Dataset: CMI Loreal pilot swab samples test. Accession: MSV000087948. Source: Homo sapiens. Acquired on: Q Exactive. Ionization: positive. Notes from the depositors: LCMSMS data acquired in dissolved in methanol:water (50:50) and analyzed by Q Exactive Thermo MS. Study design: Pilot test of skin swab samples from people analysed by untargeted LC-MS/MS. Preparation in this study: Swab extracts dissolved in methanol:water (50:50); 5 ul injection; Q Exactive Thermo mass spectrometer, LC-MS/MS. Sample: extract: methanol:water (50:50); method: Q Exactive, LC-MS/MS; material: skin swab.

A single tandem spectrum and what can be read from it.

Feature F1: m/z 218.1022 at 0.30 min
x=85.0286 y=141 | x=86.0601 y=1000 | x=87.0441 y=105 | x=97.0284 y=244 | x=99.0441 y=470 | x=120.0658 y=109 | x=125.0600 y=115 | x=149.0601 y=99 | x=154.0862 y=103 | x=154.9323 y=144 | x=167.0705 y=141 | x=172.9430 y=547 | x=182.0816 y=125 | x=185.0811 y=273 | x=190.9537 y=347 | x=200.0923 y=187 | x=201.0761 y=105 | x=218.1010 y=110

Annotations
F1 (218.1022): Likely formula C9H15NO5 ([M+H]+, ion C9H16NO5+).
Structure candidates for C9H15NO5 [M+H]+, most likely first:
- 0.13 CC(=O)CCC(=O)NC(C(=O)O)C(C)O (in silico)
- 0.87 none of these
